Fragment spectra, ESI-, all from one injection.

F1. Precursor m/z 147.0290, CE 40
129.0181 100 C5H5O4-
85.0284 64 C4H5O2-
147.0268 45
87.0077 38 C3H3O3-
57.0336 30 C3H5O-
103.0386 29 C4H7O3-
101.0235 23 C4H5O3-
103.0570 13
59.0128 11 C2H3O2-
71.0490 11
57.0280 4
Assignment: Composition C5H7O5-; not identified further. Class: Fatty Acyls. Observed at 2.3 min.

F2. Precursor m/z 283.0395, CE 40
283.0385 100 C11H11N2O5S- (precursor)
142.0651 69 C10H8N-
222.0222 61 C10H8NO3S-
79.9561 15
80.9642 11 HO3S-
209.0146 7
266.0154 6
215.8462 5
151.0241 5
109.0395 5 C5H5N2O-
215.7987 4
142.0902 3
159.0900 3 C10H11N2-
238.0196 3
158.0589 2
Assignment: Likely formula C11H12N2O5S ([M-H]-, ion C11H11N2O5S-). Observed at 2.3 min.
Candidates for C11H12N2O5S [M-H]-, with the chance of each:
2-amino-3-(2-sulfo-1H-indol-3-yl)propanoic acid, NC(Cc1c(S(=O)(=O)O)[nH]c2ccccc12)C(=O)O 0.13
2-amino-3-(1-sulfoindol-3-yl)propanoic acid, NC(Cc1cn(S(=O)(=O)O)c2ccccc12)C(=O)O 0.10
NC(Cc1c[nH]c2ccc(S(=O)(=O)O)cc12)C(=O)O (in silico) 0.07
something else 0.70

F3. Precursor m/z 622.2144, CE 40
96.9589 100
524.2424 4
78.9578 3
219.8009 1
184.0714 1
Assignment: No confident match or formula. Observed at 2.3 min.

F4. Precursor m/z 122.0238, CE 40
122.0226 100 C6H4NO2- (precursor)
94.0286 52 C5H4NO-
78.0339 10 C5H4N-
66.0340 5 C4H4N-
102.0376 3
94.0916 3
Assignment: Likely formula C6H5NO2 ([M-H]-, ion C6H4NO2-). Observed at 2.3 min.
Candidates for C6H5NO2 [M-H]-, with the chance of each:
Isonicotinic acid, O=C(O)c1ccncc1 0.24
nicotinic acid, O=C(O)c1cccnc1 0.10
1,4-dihydrofuro[3,4-b]pyrrol-6-one, O=C1OCc2cc[nH]c21 0.10
2-hydroxy-4-iminocyclohexa-2,5-dien-1-one, N=C1C=CC(=O)C(O)=C1 0.06
1H-pyrrole-2,5-dicarbaldehyde, O=Cc1ccc(C=O)[nH]1 0.05
something else 0.45

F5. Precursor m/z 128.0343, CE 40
128.0341 100 C5H6NO3- (precursor)
82.0286 2 C4H4NO-
84.0440 1 C4H6NO-
Assignment: Composition C5H6NO3-; not identified further. Class: Carboxylic acids and derivatives. Observed at 2.3 min.

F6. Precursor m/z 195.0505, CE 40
195.0494 100 C6H11O7- (precursor)
75.0076 79 C2H3O3-
80.9640 48
129.0181 43 C5H5O4-
99.0077 19 C4H3O3-
59.0126 16 C2H3O2-
87.0076 13 C3H3O3-
71.0127 8 C3H3O2-
85.0280 6 C4H5O2-
177.0404 6 C6H9O6-
57.0332 5 C3H5O-
96.9582 4
72.9917 3 C2HO3-
89.0229 3 C3H5O3-
159.0289 3 C6H7O5-
101.0235 1
113.0228 1
128.9959 1
Assignment: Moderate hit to Gluconic acid, C(O)C(O)C(O)C(O)C(O)C(=O)O; C6H12O7 as [M-H]-. The formula is firmer than the structure. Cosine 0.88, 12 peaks. Observed at 2.3 min.

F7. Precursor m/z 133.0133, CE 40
115.0025 100 C4H3O4-
115.9195 63
71.0127 52 C3H3O2-
133.0133 41 C4H5O5- (precursor)
100.9326 14
72.9918 12 C2HO3-
89.0232 9 C3H5O3-
87.0078 4 C3H3O3-
59.0126 2
Assignment: Composition C4H5O5-; not identified further. Observed at 2.3 min.

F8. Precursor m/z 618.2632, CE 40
128.0341 100 C5H6NO3-
618.2629 38 C25H40N5O13- (precursor)
146.0445 9 C5H8NO4-
239.0662 8 C10H11N2O5-
257.0775 7
127.0507 7 C5H7N2O2-
102.0547 6 C4H8NO2-
574.2405 6
82.0286 5 C4H4NO-
167.0461 5 C7H7N2O3-
489.2223 4
78.9577 4
169.0975 4
211.0732 3
130.0865 3
600.2504 3
213.0868 3
84.0444 3
Assignment: Likely formula C25H41N5O13 ([M-H]-, ion C25H40N5O13-). Class: Polypeptides. Observed at 2.3 min.

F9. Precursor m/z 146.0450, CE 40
102.0549 100 C4H8NO2-
128.0341 50 C5H6NO3-
146.0447 38 C5H8NO4- (precursor)
71.0481 2
Assignment: Composition C5H8NO4-; not identified further. Class: Carboxylic acids and derivatives. Possibly formed in the source. Observed at 2.3 min.

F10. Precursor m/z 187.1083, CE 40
187.1074 100 C8H15N2O3- (precursor)
130.0862 61 C6H12NO2-
143.1180 44 C7H15N2O-
125.0959 25
73.0397 22 C2H5N2O-
125.0240 7
74.0234 5 C2H4NO2-
88.0393 3 C3H6NO2-
99.0445 3 C5H7O2-
116.0713 2
143.1435 2
143.0338 2
143.0725 2
97.0650 2
Assignment: Composition C8H15N2O3-; not identified further. Class: Carboxylic acids and derivatives. Observed at 2.3 min.

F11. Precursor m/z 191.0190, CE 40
111.0074 100 C5H3O3-
87.0075 42 C3H3O3-
85.0283 25 C4H5O2-
191.0188 21 C6H7O7- (precursor)
129.0177 6 C5H5O4-
57.0334 6 C3H5O-
173.0080 2 C6H5O6-
67.0177 2
Assignment: [M-H]- of Citric acid (C6H8O7); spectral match. OC(=O)CC(O)(CC(=O)O)C(=O)O. (Carboxylic acids and derivatives). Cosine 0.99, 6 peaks. Observed at 2.4 min.

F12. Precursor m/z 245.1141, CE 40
130.0859 100 C6H12NO2-
227.1035 52 C10H15N2O4-
245.1142 31 C10H17N2O5- (precursor)
78.9580 24
116.0705 23 C5H10NO2-
129.1029 19 C6H13N2O-
80.9639 18
183.1127 16 C9H15N2O2-
113.0350 15 C4H5N2O2-
215.8446 15
140.0703 9 C7H10NO2-
127.0505 6 C5H7N2O2-
109.0149 6
128.0345 5 C5H6NO3-
210.0745 5 C10H12NO4-
166.0857 5 C9H12NO2-
201.0692 5
152.9949 5
Assignment: Likely formula C10H18N2O5 ([M-H]-, ion C10H17N2O5-). Observed at 2.4 min.
Candidates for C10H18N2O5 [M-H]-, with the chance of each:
Asp-Ile, CCC(C)C(NC(=O)C(N)CC(=O)O)C(=O)O 0.15
something else 0.85

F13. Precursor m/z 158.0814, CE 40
158.0814 100 C7H12NO3- (precursor)
114.0910 24 C6H12NO-
116.0706 12 C5H10NO2-
114.0551 9 C5H8NO2-
130.0860 5 C6H12NO2-
92.0938 2
Assignment: Composition C7H12NO3-; not identified further. Observed at 2.4 min.

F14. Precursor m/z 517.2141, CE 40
128.0340 100 C5H6NO3-
517.2145 48 C21H33N4O11- (precursor)
146.0447 16 C5H8NO4-
499.2052 14
102.0546 10 C4H8NO2-
127.0500 7 C5H7N2O2-
388.1687 7 C16H26N3O8-
241.1181 5 C11H17N2O4-
82.0286 5 C4H4NO-
180.1011 5 C10H14NO2-
213.0874 4
257.0781 4
239.0659 3
116.9271 3
169.0972 3
84.0443 2
117.9272 2
78.9578 2
Assignment: Composition C21H33N4O11-; not identified further. Observed at 2.4 min.

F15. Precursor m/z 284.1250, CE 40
284.1209 100 C12H18N3O5- (precursor)
74.0235 62 C2H4NO2-
209.0921 36 C10H13N2O3-
114.0545 26 C5H8NO2-
141.0656 24 C6H9N2O2-
240.1327 16 C11H18N3O3-
139.0862 16 C7H11N2O-
82.0288 14 C4H4NO-
165.1021 11 C9H13N2O-
166.0855 10 C9H12NO2-
222.1237 9 C11H16N3O2-
80.9643 8
113.0332 6
129.1007 6
169.0973 4 C8H13N2O2-
143.0678 4
217.7919 4
112.0242 4 CH6NO5-
Assignment: Likely formula C12H19N3O5 ([M-H]-, ion C12H18N3O5-). Observed at 2.4 min.
Candidates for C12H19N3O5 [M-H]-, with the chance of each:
CC(C)C(NC(=O)C1CCC(=O)N1)C(=O)NCC(=O)O (in silico) 0.20
something else 0.80

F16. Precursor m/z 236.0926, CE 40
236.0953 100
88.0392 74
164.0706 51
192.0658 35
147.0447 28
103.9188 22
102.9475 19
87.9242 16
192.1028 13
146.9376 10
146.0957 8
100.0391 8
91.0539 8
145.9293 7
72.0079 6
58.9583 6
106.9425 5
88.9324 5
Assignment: Unknown. Observed at 2.4 min.

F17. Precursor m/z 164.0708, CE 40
147.0440 100 C9H7O2-
164.0706 76 C9H10NO2- (precursor)
72.0080 30 C2H2NO2-
103.0542 5 C8H7-
91.0544 4
83.9904 3
93.0331 1
92.0490 1
Assignment: Composition C9H10NO2-; not identified further. Class: Carboxylic acids and derivatives. Observed at 2.4 min.

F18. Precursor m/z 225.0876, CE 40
225.0870 100 C10H13N2O4- (precursor)
181.0972 49 C9H13N2O2-
80.9641 42
165.0657 25 C8H9N2O2-
153.0659 18 C7H9N2O2-
144.9081 16
113.0232 10 C5H5O3-
152.0578 9
112.0391 9 C5H6NO2-
113.0708 9 C5H9N2O-
71.0126 8 C3H3O2-
82.0286 7 C4H4NO-
59.0127 6 C2H3O2-
125.0345 6 C5H5N2O2-
179.0811 5 C9H11N2O2-
207.0771 5 C10H11N2O3-
167.0447 4 C7H7N2O3-
123.0553 4 C6H7N2O-
Assignment: Composition C10H13N2O4-; not identified further. Class: Carboxylic acids and derivatives. Observed at 2.4 min.

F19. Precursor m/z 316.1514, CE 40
316.1509 100 C13H22N3O6- (precursor)
74.0235 87 C2H4NO2-
130.0861 79 C6H12NO2-
128.0338 62 C5H6NO3-
298.1396 60 C13H20N3O5-
129.1021 43 C6H13N2O-
185.0558 38 C7H9N2O4-
116.9270 35
272.1212 33 C11H18N3O5-
88.0391 33 C3H6NO2-
143.1177 24 C7H15N2O-
211.1436 22 C11H19N2O2-
241.0683 21
281.1183 21
197.1292 20 C10H17N2O2-
100.9325 18
286.1740 18
116.0711 17 C5H10NO2-
Assignment: Tentative composition C13H22N3O6-. Observed at 2.4 min.

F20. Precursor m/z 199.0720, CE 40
199.0713 100 C8H11N2O4- (precursor)
155.0815 55 C7H11N2O2-
127.0503 20 C5H7N2O2-
82.0289 14 C4H4NO-
99.0554 13 C4H7N2O-
88.0393 12 C3H6NO2-
116.9268 11
96.9683 8
113.0346 4 C4H5N2O2-
78.9577 4
126.0416 3
127.0870 3 C6H11N2O-
112.0388 3 C5H6NO2-
71.0120 3 C3H3O2-
84.0439 3 C4H6NO-
139.0493 3 C6H7N2O2-
100.9326 2
109.0397 2 C5H5N2O-
Assignment: Composition C8H11N2O4-; not identified further. Class: Carboxylic acids and derivatives. Observed at 2.4 min.
